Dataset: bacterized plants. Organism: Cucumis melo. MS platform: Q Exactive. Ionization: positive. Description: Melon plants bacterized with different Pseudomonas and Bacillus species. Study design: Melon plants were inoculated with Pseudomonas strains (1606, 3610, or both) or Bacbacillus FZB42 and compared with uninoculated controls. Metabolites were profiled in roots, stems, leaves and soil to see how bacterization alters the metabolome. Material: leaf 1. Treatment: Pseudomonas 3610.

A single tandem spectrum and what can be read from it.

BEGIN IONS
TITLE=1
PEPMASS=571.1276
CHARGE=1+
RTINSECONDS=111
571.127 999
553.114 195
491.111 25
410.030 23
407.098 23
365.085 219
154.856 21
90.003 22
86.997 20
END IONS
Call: C20H22F2N8O8P+ fits the precursor and fragments; [M+H]+ of C20H21F2N8O8P. Structure not assigned.
Peak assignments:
  553.114 C20H20F2N8O7P+ (loss of H2O)
  571.127 C20H22F2N8O8P+ (precursor)
